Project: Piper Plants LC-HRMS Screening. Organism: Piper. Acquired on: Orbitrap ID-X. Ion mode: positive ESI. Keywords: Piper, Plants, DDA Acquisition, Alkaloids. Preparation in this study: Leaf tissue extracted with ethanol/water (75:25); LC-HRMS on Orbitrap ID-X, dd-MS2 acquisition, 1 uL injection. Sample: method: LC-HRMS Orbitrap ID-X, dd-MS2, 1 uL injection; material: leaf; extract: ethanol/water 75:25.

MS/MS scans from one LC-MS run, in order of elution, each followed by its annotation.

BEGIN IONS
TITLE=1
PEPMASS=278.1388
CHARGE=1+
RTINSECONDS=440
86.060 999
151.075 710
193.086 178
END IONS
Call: Composition C15H20NO4+; not identified further. Estimated probability 0.99.
Peak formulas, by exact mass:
- m/z 86.060 C4H8NO+
- m/z 151.075 C9H11O2+
- m/z 193.086 C11H13O3+ (loss of C4H7NO)

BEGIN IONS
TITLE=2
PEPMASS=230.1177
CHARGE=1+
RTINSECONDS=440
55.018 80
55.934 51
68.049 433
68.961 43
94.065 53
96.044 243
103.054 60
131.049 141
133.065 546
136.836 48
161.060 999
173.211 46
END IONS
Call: Likely formula C14H15NO2 ([M+H]+, ion C14H16NO2+). Likely class: Cinnamic acids and derivatives. Estimated probability 0.96.
Peak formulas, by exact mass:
- m/z 55.018 C3H3O+
- m/z 68.049 C4H6N+
- m/z 94.065 C6H8N+
- m/z 96.044 C5H6NO+
- m/z 103.054 C8H7+
- m/z 131.049 C9H7O+ (loss of C5H9NO)
- m/z 133.065 C9H9O+ (loss of C5H7NO)
- m/z 161.060 C10H9O2+ (loss of C4H7N)
Structure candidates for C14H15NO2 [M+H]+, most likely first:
- COc1ccc(C=CC(=O)N2CC=CC2)cc1 (in silico): 10%
- other: 90%

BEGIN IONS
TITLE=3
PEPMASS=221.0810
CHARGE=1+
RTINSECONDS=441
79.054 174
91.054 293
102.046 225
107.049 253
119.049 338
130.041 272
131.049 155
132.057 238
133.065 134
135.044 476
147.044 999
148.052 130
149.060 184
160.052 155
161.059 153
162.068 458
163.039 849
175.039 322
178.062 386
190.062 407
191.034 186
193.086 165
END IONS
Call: Composition C12H13O4+; not identified further. Likely class: Cinnamic acids and derivatives. Estimated probability 1.00.
Peak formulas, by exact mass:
- m/z 79.054 C6H7+
- m/z 91.054 C7H7+
- m/z 102.046 C8H6+•
- m/z 107.049 C7H7O+
- m/z 119.049 C8H7O+
- m/z 130.041 C9H6O+•
- m/z 131.049 C9H7O+ (loss of C3H6O3)
- m/z 132.057 C9H8O+•
- m/z 133.065 C9H9O+ (loss of C3H4O3)
- m/z 135.044 C8H7O2+ (loss of C4H6O2)
- m/z 147.044 C9H7O2+ (loss of C3H6O2)
- m/z 148.052 C9H8O2+•
- m/z 149.060 C9H9O2+ (loss of C3H4O2)
- m/z 160.052 C10H8O2+•
- m/z 161.059 C10H9O2+ (loss of C2H4O2)
- m/z 162.068 C10H10O2+•
- m/z 163.039 C9H7O3+ (loss of C3H6O)
- m/z 175.039 C10H7O3+ (loss of C2H6O)
- m/z 178.062 C10H10O3+•
- m/z 190.062 C11H10O3+•
- m/z 191.034 C10H7O4+ (loss of C2H6)
- m/z 193.086 C11H13O3+ (loss of CO)

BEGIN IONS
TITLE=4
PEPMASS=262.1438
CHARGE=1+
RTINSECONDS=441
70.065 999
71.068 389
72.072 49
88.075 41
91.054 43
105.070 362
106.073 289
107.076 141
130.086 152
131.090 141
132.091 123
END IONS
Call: Likely formula C15H19NO3 ([M+H]+, ion C15H20NO3+). Estimated probability 0.96.
Peak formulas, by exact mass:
- m/z 70.065 C4H8N+
- m/z 88.075 C4H10NO+
- m/z 91.054 C7H7+
- m/z 105.070 C8H9+
- m/z 130.086 C6H12NO2+

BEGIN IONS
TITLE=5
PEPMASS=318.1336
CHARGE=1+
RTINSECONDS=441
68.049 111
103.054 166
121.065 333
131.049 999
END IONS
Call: Likely formula C17H19NO5 ([M+H]+, ion C17H20NO5+). Estimated probability 0.77.
Peak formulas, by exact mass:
- m/z 68.049 C4H6N+
- m/z 103.054 C8H7+
- m/z 121.065 C8H9O+
- m/z 131.049 C9H7O+
Structure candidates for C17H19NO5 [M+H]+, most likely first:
- CC(=O)OC1CN(C(=O)C=Cc2ccccc2)CC1OC(C)=O: 43%
- COC(=O)C1CC(OC(C)=O)CN1C(=O)C=Cc1ccccc1: 12%
- other: 45%
